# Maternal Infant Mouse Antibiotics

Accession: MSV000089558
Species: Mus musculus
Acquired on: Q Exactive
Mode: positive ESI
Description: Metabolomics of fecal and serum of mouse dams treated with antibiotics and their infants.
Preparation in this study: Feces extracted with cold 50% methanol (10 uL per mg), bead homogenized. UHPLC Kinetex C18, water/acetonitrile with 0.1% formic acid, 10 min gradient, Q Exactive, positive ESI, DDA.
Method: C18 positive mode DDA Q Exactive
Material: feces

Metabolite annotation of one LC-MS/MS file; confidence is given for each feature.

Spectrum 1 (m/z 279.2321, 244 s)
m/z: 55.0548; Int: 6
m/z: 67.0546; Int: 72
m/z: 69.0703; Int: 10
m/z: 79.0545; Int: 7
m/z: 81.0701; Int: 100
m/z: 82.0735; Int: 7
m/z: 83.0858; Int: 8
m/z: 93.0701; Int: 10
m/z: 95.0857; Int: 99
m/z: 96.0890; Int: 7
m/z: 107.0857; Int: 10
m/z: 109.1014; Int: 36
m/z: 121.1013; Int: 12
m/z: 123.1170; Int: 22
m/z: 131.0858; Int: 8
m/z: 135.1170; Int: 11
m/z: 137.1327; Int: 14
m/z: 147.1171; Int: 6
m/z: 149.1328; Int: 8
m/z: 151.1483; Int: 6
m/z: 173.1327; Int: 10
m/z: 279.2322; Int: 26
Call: Composition C18H31O2+; not identified further. Class: Fatty Acyls.
Fragment ions: 55.0548: C4H7+; 67.0546: C5H7+; 69.0703: C5H9+; 79.0545: C6H7+; 81.0701: C6H9+; 83.0858: C6H11+; 93.0701: C7H9+; 95.0857: C7H11+; 107.0857: C8H11+; 109.1014: C8H13+; 121.1013: C9H13+; 123.1170: C9H15+; 131.0858: C10H11+; 135.1170: C10H15+; 137.1327: C10H17+; 147.1171: C11H15+; 149.1328: C11H17+; 151.1483: C11H19+; 279.2322: precursor

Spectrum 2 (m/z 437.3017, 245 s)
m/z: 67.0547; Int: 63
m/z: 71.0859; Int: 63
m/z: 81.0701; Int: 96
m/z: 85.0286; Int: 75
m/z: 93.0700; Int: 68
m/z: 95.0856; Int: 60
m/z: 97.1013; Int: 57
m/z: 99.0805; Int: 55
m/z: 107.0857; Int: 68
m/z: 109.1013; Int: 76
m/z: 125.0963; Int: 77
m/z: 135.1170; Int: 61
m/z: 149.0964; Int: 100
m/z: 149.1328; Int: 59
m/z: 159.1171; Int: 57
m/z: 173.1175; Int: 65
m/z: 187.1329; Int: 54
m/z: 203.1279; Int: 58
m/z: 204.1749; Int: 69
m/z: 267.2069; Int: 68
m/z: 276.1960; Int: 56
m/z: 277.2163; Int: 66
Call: Composition C24H41N2O5+; not identified further. Another ion of the same compound would help confirm this.
Fragment ions: 67.0547: C5H7+; 71.0859: C5H11+; 81.0701: C6H9+; 85.0286: C4H5O2+; 93.0700: C7H9+; 95.0856: C7H11+; 97.1013: C7H13+; 99.0805: C6H11O+; 107.0857: C8H11+; 109.1013: C8H13+; 125.0963: C8H13O+; 135.1170: C10H15+; 149.0964: C10H13O+; 149.1328: C11H17+; 159.1171: C12H15+; 173.1175: C9H17O3+; 187.1329: C10H19O3+; 203.1279: C10H19O4+; 204.1749: C14H22N+; 267.2069: C15H27N2O2+; 276.1960: C17H26NO2+; 277.2163: C18H29O2+

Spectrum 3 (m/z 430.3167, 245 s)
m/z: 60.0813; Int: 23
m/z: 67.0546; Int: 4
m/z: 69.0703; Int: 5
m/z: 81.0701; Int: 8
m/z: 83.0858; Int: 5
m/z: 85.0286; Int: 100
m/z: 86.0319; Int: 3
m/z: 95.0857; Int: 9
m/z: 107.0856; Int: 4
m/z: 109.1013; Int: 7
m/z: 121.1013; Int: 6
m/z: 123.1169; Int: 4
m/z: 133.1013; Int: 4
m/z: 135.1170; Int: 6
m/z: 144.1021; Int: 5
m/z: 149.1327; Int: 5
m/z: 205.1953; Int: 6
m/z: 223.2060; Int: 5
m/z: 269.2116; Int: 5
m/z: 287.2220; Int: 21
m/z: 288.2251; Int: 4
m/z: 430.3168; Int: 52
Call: Fragments are those of a acylcarnitine. Mass fits CAR 16:1;O2, C23H43NO6, as [M+H]+.
Fragment ions: 60.0813: C3H10N+; 67.0546: C5H7+; 69.0703: C5H9+; 81.0701: C6H9+; 83.0858: C6H11+; 85.0286: C4H5O2+; 95.0857: C7H11+; 109.1013: C8H13+; 121.1013: C9H13+; 123.1169: C9H15+; 135.1170: C10H15+; 144.1021: C7H14NO2+; 149.1327: C11H17+; 205.1953: C15H25+; 223.2060: C15H27O+; 269.2116: C16H29O3+; 287.2220: C16H31O4+; 430.3168: precursor
